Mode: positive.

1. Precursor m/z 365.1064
[365.1064,999] [precursor]
[363.0970,15]
[348.1525,9]
[303.0158,14]
[296.0584,36]
[287.0652,13]
[282.0740,10]
[272.0669,9]
[267.0863,16]
[255.0645,10]
[248.8311,11]
[231.0831,29] [C8H16NaO6+]
[221.0611,21] [C6H14NaO7+]
[220.0396,12]
[218.0399,11]
[206.0314,11]
[205.0037,19]
[204.0530,13]
[203.0520,323] [C6H12NaO6+]
[203.0219,12]
[185.0412,116] [C6H10NaO5+]
[184.0534,14]
[183.0740,10]
[174.0593,9]
[173.9858,10]
[173.0060,11]
[170.0269,12]
[162.9931,10]
[160.0736,59]
[156.9934,9]
[144.0611,15]
[130.0474,12]
[127.0356,10]
[98.9835,21]
[97.0217,12]
[93.0493,9]
Call: Ion formula C12H22NaO11+; adduct and structure open. Retention time: 0.3 min.

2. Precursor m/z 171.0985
[171.0971,999] [precursor]
[153.0891,69] [C7H14NaO2+ (loss of H2O)]
[135.1175,85]
[135.0832,96]
[121.0335,54]
[95.0464,301] [C4H8NaO+ (loss of C3H8O2)]
Call: C7H16NaO3+; most likely C7H16O3 as [M+Na]+. No structure assigned. Another ion of the same compound would help confirm this. Retention time: 1.5 min.

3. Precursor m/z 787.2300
[785.6438,39]
[784.3151,36]
[731.1461,32]
[683.2892,41]
[657.6116,33]
[626.1934,31]
[599.0710,29]
[563.5752,38]
[536.1214,52]
[479.1318,149]
[461.1290,29]
[408.1938,32]
[400.0480,32]
[359.0816,34]
[356.0925,32]
[326.1027,33]
[325.1045,42] [C19H17O5+]
[319.0771,60]
[318.0681,229]
[318.0350,29]
[317.0673,999]
[309.1119,41] [C19H17O4+]
[287.0461,34]
[257.1006,31]
[255.0846,31]
[229.0558,41] [C6H13O9+]
[216.0660,29]
[213.0269,32]
[177.0563,32]
[147.0576,57]
[145.0454,41]
[129.0463,32]
[111.0335,28]
[89.0387,41] [C7H5+]
[86.0295,28]
[75.0428,60] [C3H7O2+]
Call: C34H43O21+; most likely C34H42O21 as [M+H]+. No structure assigned. Likely class: Flavonoids. Retention time: 2.1 min.
Structure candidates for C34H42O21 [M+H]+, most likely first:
- COc1cc(-c2oc3cc(OC4OC(COC5OC(C)C(O)C(O)C5O)C(O)C(O)C4O)cc(O)c3c(=O)c2OC2OC(CO)C(O)C(O)C2O)ccc1O: 0.05
- COc1cc(-c2oc3cc(O)cc(O)c3c(=O)c2OC2OC(COC3OC(C)C(O)C(O)C3O)C(O)C(O)C2OC2OC(CO)C(O)C(O)C2O)ccc1O: 0.04
- COc1cc(-c2oc3cc(O)cc(O)c3c(=O)c2OC2OC(COC3OC(C)C(O)C(OC4OC(CO)C(O)C(O)C4O)C3O)C(O)C(O)C2O)ccc1O: 0.03
- other: 0.88

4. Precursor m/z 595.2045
[593.2931,174]
[593.2031,60]
[585.7968,39]
[578.2147,37]
[551.0306,46]
[487.1631,42]
[486.3737,42]
[454.1407,42]
[449.1440,105] [C22H25O10+]
[434.1301,37]
[433.1540,124]
[428.3991,39]
[415.1421,76] [C15H27O13+]
[397.1338,69] [C15H25O12+]
[396.1303,51]
[383.4377,52]
[361.0495,45]
[329.0314,42] [C9H13O13+]
[307.1006,67] [C12H19O9+]
[299.1351,39]
[289.0935,38]
[288.1616,63]
[288.0942,153]
[287.0921,999] [C16H15O5+]
[285.0714,89]
[280.2843,44]
[195.0221,42]
[173.0301,35]
[171.0273,38]
[159.0028,42]
[153.0179,157] [C7H5O4+]
[147.1183,45]
[147.0606,93]
[129.0516,142]
[127.0357,70]
[85.0234,143]
Call: Ion formula C28H35O14+; adduct and structure open. Retention time: 3.5 min.

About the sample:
Species: Citrus sinensis
Instrument: maXis 4G
Run details: extract: ethanol (100%); material: leaf
Title: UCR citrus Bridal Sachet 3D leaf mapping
